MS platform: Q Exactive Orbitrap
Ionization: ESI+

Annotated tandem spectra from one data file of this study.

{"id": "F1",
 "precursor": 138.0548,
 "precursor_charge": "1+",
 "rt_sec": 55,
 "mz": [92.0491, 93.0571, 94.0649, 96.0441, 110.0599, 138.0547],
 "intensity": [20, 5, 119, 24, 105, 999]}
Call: The ion is C7H8NO2+. Class: Pyridines and derivatives.
Annotated peaks: 138.0547 precursor | 110.0599 C6H8NO+ | 96.0441 C5H6NO+ | 94.0649 C6H8N+ | 92.0491 C6H6N+

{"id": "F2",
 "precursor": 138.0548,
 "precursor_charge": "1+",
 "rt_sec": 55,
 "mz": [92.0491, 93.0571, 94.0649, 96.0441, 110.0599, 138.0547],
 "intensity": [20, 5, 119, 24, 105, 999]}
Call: The ion is C7H8NO2+. Class: Pyridines and derivatives.
Annotated peaks: 138.0547 precursor | 110.0599 C6H8NO+ | 96.0441 C5H6NO+ | 94.0649 C6H8N+ | 92.0491 C6H6N+

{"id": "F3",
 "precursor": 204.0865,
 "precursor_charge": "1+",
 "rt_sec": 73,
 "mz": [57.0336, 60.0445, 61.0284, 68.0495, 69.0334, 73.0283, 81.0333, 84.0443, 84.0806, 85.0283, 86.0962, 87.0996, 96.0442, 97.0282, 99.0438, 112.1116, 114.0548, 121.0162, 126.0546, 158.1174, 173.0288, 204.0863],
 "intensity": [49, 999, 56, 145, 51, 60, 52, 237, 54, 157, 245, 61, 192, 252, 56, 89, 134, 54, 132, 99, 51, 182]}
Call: The ion is C8H14NO5+.
Annotated peaks: 204.0863 precursor | 126.0546 C6H8NO2+ | 114.0548 C5H8NO2+ | 99.0438 C5H7O2+ | 97.0282 C5H5O2+ | 96.0442 C5H6NO+ | 86.0962 C5H12N+ | 85.0283 C4H5O2+ | 84.0806 C5H10N+ | 84.0443 C4H6NO+ | 81.0333 C5H5O+ | 73.0283 C3H5O2+ | 69.0334 C4H5O+ | 68.0495 C4H6N+ | 61.0284 C2H5O2+ | 60.0445 C2H6NO+ | 57.0336 C3H5O+

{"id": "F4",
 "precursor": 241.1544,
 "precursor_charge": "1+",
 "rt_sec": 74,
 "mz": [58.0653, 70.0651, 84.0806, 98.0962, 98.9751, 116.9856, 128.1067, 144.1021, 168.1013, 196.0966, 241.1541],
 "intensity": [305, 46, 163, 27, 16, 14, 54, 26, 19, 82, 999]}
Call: The ion is C12H21N2O3+. Class: Carboxylic acids and derivatives.
Annotated peaks: 241.1541 precursor | 196.0966 C10H14NO3+ | 168.1013 C9H14NO2+ | 144.1021 C7H14NO2+ | 128.1067 C7H14NO+ | 98.0962 C6H12N+ | 84.0806 C5H10N+ | 70.0651 C4H8N+ | 58.0653 C3H8N+
Chance of each structure: N,N-dimethyl-prolyl-proline, C[N+]1(C)CCCC1C(=O)N1CCCC1C(=O)O as [M]+ 0.30 | CN(C)CCC=CC(=O)N1CCCC1C(=O)O as [M+H]+ (in silico) 0.03 | something else 0.67

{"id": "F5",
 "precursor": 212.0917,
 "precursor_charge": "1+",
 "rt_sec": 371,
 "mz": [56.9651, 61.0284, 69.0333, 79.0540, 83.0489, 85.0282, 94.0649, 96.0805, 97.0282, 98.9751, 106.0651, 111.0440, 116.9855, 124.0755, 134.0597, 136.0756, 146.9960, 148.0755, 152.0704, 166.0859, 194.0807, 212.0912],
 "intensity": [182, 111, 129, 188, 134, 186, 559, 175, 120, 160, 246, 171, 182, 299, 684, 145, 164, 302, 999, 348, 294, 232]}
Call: The ion is C10H14NO4+.
Annotated peaks: 212.0912 precursor | 194.0807 C10H12NO3+ | 166.0859 C9H12NO2+ | 152.0704 C8H10NO2+ | 148.0755 C9H10NO+ | 136.0756 C8H10NO+ | 134.0597 C8H8NO+ | 124.0755 C7H10NO+ | 111.0440 C6H7O2+ | 106.0651 C7H8N+ | 97.0282 C5H5O2+ | 96.0805 C6H10N+ | 94.0649 C6H8N+ | 85.0282 C4H5O2+ | 83.0489 C5H7O+ | 79.0540 C6H7+ | 69.0333 C4H5O+ | 61.0284 C2H5O2+
